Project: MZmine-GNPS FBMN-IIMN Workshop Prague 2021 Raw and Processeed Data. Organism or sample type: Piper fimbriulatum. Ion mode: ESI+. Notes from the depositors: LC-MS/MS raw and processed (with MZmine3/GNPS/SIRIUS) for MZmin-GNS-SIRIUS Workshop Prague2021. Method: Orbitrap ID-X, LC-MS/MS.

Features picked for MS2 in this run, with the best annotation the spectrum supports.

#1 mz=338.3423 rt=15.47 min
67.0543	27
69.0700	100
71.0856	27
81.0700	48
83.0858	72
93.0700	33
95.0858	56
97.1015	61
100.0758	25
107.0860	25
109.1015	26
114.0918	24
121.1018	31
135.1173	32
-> Likely formula C22H43NO ([M+H]+, ion C22H44NO+).
Peak formulas, by exact mass: 67.0543 C5H7+; 69.0700 C5H9+; 71.0856 C5H11+; 81.0700 C6H9+; 83.0858 C6H11+; 93.0700 C7H9+; 95.0858 C7H11+; 97.1015 C7H13+; 100.0758 C5H10NO+; 107.0860 C8H11+; 109.1015 C8H13+; 114.0918 C6H12NO+; 121.1018 C9H13+; 135.1173 C10H15+

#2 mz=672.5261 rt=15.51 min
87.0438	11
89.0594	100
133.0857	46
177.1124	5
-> Likely formula C34H70O11 ([M+NH4]+, ion C34H74NO11+). Likely class: Organooxygen compounds.
Structure candidates for C34H70O11 [M+NH4]+, most likely first: 0.28 CCCCCCCCCCCCCCOCCOCCOCCOCCOCCOCCOCCOCCOCCOCCO; 0.05 CCCCCCCCCCCCC(C)OCCOCCOCCOCCOCCOCCOCCOCCOCCOCCO (in silico); 0.67 something else
Peak formulas, by exact mass: 87.0438 C4H7O2+; 89.0594 C4H9O2+; 133.0857 C6H13O3+; 177.1124 C8H17O4+

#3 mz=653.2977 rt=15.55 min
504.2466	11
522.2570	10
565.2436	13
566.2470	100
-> Unassigned.

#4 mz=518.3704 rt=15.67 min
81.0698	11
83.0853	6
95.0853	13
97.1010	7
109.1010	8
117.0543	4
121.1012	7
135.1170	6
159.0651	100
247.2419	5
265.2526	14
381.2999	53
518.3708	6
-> Likely formula C27H48O8 ([M+NH4]+, ion C27H52NO8+).
Structure candidates for C27H48O8 [M+NH4]+, most likely first: 0.45 2,3-diacetyloxypropyl 12-acetyloxyoctadecanoate, CCCCCCC(CCCCCCCCCCC(=O)OCC(COC(C)=O)OC(C)=O)OC(C)=O; 0.07 1,3-diacetyloxypropan-2-yl 12-acetyloxyoctadecanoate, CCCCCCC(CCCCCCCCCCC(=O)OC(COC(C)=O)COC(C)=O)OC(C)=O; 0.06 CCCCCCCC(CCCCCCCCCC(=O)OCC(COC(C)=O)OC(C)=O)OC(C)=O; 0.04 2,3-diacetyloxypropyl 9-acetyloxyoctadecanoate, CCCCCCCCCC(CCCCCCCC(=O)OCC(COC(C)=O)OC(C)=O)OC(C)=O; 0.03 1,3-diacetyloxypropan-2-yl 10-acetyloxyoctadecanoate, CCCCCCCCC(CCCCCCCCC(=O)OC(COC(C)=O)COC(C)=O)OC(C)=O; 0.35 something else
Peak formulas, by exact mass: 81.0698 C6H9+; 83.0853 C6H11+; 95.0853 C7H11+; 97.1010 C7H13+; 109.1010 C8H13+; 117.0543 C5H9O3+; 121.1012 C9H13+; 135.1170 C10H15+; 159.0651 C7H11O4+; 247.2419 C18H31+; 265.2526 C18H33O+; 381.2999 C23H41O4+; 518.3708 C27H52NO8+ precursor

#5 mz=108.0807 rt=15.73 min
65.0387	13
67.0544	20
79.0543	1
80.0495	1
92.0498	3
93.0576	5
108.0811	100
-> The ion is C7H10N+. Likely class: Pyridines and derivatives.
Peak formulas, by exact mass: 65.0387 C5H5+ (loss of C2H5N); 67.0544 C5H7+ (loss of C2H3N); 79.0543 C6H7+ (loss of CH3N); 80.0495 C5H6N+ (loss of C2H4); 92.0498 C6H6N+ (loss of CH4); 93.0576 C6H7N+•; 108.0811 C7H10N+ precursor

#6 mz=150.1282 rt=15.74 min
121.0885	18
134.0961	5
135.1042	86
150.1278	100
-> The ion is C10H16N+.
Peak formulas, by exact mass: 121.0885 C8H11N+•; 134.0961 C9H12N+ (loss of CH4); 135.1042 C9H13N+•; 150.1278 C10H16N+ precursor

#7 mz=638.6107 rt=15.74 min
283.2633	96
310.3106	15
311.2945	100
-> The ion is C40H80NO4+.
Peak formulas, by exact mass: 283.2633 C18H35O2+; 310.3106 C20H40NO+; 311.2945 C20H39O2+

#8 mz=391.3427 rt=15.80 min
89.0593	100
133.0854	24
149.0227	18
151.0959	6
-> Likely formula C22H46O5 ([M+H]+, ion C22H47O5+). Likely class: Organooxygen compounds.
Structure candidates for C22H46O5 [M+H]+, most likely first: 0.30 2-[2-[2-(2-tetradecoxyethoxy)ethoxy]ethoxy]ethanol, CCCCCCCCCCCCCCOCCOCCOCCOCCO; 0.03 CCCCCCCCCCC(C)CCOCCOCCOCCOCCO (in silico); 0.67 something else
Peak formulas, by exact mass: 151.0959 C6H15O4+

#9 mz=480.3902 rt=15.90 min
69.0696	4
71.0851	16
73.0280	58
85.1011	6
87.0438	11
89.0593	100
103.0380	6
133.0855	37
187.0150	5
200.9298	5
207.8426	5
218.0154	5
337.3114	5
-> Likely formula C25H50O7 ([M+NH4]+, ion C25H54NO7+).
Peak formulas, by exact mass: 69.0696 C5H9+; 71.0851 C5H11+; 73.0280 C3H5O2+; 85.1011 C6H13+; 87.0438 C4H7O2+; 103.0380 C4H7O3+

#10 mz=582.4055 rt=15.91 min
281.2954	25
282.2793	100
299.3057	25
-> Unknown.

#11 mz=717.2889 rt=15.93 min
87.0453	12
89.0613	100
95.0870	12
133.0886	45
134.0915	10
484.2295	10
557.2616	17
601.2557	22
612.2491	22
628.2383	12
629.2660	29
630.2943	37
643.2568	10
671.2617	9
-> Unassigned.

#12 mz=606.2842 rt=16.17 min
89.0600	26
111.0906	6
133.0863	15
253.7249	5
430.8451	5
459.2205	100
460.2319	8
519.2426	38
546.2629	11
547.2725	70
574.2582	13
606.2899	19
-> No confident match or formula.

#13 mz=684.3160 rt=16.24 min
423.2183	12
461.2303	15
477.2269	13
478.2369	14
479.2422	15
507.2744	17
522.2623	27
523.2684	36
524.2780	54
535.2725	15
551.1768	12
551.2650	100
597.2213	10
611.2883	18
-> Unassigned.

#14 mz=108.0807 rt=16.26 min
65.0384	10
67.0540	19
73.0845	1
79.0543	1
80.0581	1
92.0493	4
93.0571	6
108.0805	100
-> The ion is C7H10N+. Likely class: Pyridines and derivatives.
Peak formulas, by exact mass: 65.0384 C5H5+ (loss of C2H5N); 67.0540 C5H7+ (loss of C2H3N); 79.0543 C6H7+ (loss of CH3N); 92.0493 C6H6N+ (loss of CH4); 93.0571 C6H7N+•; 108.0805 C7H10N+ precursor

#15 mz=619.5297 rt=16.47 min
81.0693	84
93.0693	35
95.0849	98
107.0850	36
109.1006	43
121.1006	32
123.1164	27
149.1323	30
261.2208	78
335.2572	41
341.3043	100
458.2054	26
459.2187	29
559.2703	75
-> Likely formula C39H70O5 ([M+H]+, ion C39H71O5+). Likely class: Glycerolipids.
Peak formulas, by exact mass: 81.0693 C6H9+; 93.0693 C7H9+; 95.0849 C7H11+; 107.0850 C8H11+; 109.1006 C8H13+; 121.1006 C9H13+; 123.1164 C9H15+; 149.1323 C11H17+; 261.2208 C18H29O+; 335.2572 C21H35O3+; 341.3043 C21H41O3+

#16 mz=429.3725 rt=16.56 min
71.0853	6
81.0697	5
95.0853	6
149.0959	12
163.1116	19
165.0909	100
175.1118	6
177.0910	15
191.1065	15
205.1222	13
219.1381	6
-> The ion is C29H49O2+. Likely class: Prenol lipids.
Peak formulas, by exact mass: 71.0853 C5H11+; 81.0697 C6H9+; 95.0853 C7H11+; 149.0959 C10H13O+; 163.1116 C11H15O+; 165.0909 C10H13O2+; 175.1118 C12H15O+; 177.0910 C11H13O2+; 191.1065 C12H15O2+; 205.1222 C13H17O2+; 219.1381 C14H19O2+

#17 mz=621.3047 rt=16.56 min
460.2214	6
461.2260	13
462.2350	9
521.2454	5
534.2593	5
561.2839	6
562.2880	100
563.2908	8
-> No confident match or formula.

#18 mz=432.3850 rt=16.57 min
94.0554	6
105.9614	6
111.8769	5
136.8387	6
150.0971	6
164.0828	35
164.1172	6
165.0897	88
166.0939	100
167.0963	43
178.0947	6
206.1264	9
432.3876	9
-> No confident match or formula.

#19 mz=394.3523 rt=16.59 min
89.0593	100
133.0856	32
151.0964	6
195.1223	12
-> Likely formula C21H44O5 ([M+NH4]+, ion C21H48NO5+). Likely class: Organooxygen compounds.
Structure candidates for C21H44O5 [M+NH4]+, most likely first: 0.13 2-[2-[2-(2-tridecoxyethoxy)ethoxy]ethoxy]ethanol, CCCCCCCCCCCCCOCCOCCOCCOCCO; 0.06 2-[2-[2-(2-tridecan-7-yloxyethoxy)ethoxy]ethoxy]ethanol, CCCCCCC(CCCCCC)OCCOCCOCCOCCO; 0.04 CCCCCCCCCCCC(C)OCCOCCOCCOCCO (in silico); 0.77 something else
Peak formulas, by exact mass: 151.0964 C6H15O4+; 195.1223 C8H19O5+

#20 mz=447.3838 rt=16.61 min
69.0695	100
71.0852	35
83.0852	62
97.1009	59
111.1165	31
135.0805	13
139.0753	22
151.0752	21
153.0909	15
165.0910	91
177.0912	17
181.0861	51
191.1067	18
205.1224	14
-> Best ion formula, uncertain: C29H51O3+. Another ion of the same compound would help confirm this.
Peak formulas, by exact mass: 69.0695 C5H9+; 71.0852 C5H11+; 83.0852 C6H11+; 97.1009 C7H13+; 111.1165 C8H15+; 135.0805 C9H11O+; 139.0753 C8H11O2+; 151.0752 C9H11O2+; 153.0909 C9H13O2+; 165.0910 C10H13O2+; 177.0912 C11H13O2+; 181.0861 C10H13O3+; 191.1067 C12H15O2+; 205.1224 C13H17O2+

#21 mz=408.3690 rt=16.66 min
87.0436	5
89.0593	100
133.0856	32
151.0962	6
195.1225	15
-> Likely formula C22H46O5 ([M+NH4]+, ion C22H50NO5+). Likely class: Organooxygen compounds.
Structure candidates for C22H46O5 [M+NH4]+, most likely first: 0.58 2-[2-[2-(2-tetradecoxyethoxy)ethoxy]ethoxy]ethanol, CCCCCCCCCCCCCCOCCOCCOCCOCCO; 0.42 something else
Peak formulas, by exact mass: 87.0436 C4H7O2+; 151.0962 C6H15O4+; 195.1225 C8H19O5+

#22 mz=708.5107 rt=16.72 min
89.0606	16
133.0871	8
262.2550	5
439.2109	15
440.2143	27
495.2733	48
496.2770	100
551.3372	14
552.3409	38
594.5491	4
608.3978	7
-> Unassigned.

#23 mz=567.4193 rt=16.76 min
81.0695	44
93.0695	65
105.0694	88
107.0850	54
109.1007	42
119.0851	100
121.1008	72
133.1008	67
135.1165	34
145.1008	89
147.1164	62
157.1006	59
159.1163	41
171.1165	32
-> The ion is C40H55O2+. Likely class: Prenol lipids.
Peak formulas, by exact mass: 81.0695 C6H9+; 93.0695 C7H9+; 105.0694 C8H9+; 107.0850 C8H11+; 109.1007 C8H13+; 119.0851 C9H11+; 121.1008 C9H13+; 133.1008 C10H13+; 135.1165 C10H15+; 145.1008 C11H13+; 147.1164 C11H15+; 157.1006 C12H13+; 159.1163 C12H15+; 171.1165 C13H15+

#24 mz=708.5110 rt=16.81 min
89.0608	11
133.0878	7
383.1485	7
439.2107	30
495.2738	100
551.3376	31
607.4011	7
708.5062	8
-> Not annotated.

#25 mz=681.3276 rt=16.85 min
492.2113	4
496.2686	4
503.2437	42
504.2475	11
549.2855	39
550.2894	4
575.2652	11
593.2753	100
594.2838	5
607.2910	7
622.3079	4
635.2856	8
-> Unassigned.

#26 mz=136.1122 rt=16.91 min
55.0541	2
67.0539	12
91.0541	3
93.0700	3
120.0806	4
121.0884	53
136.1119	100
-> The ion is C9H14N+.
Peak formulas, by exact mass: 55.0541 C4H7+ (loss of C5H7N); 67.0539 C5H7+ (loss of C4H7N); 91.0541 C7H7+ (loss of C2H7N); 93.0700 C7H9+ (loss of C2H5N); 120.0806 C8H10N+ (loss of CH4); 121.0884 C8H11N+•; 136.1119 C9H14N+ precursor

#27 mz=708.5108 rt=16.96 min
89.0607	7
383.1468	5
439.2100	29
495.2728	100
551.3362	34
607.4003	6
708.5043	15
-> Unknown.

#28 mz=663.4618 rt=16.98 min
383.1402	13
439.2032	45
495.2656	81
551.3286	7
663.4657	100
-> No confident match or formula.

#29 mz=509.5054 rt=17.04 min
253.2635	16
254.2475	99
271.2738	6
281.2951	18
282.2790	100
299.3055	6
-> Likely formula C32H64N2O2 ([M+H]+, ion C32H65N2O2+). Likely class: Fatty Acyls.
Structure candidates for C32H64N2O2 [M+H]+, most likely first: 0.50 N-[2-(tetradecanoylamino)ethyl]hexadecanamide, CCCCCCCCCCCCCCCC(=O)NCCNC(=O)CCCCCCCCCCCCC; 0.50 something else
Peak formulas, by exact mass: 253.2635 C16H33N2+; 254.2475 C16H32NO+; 271.2738 C16H35N2O+; 281.2951 C18H37N2+; 282.2790 C18H36NO+; 299.3055 C18H39N2O+

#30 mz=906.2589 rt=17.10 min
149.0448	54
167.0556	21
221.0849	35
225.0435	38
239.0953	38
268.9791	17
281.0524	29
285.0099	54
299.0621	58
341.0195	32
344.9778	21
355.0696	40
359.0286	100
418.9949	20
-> Unassigned.
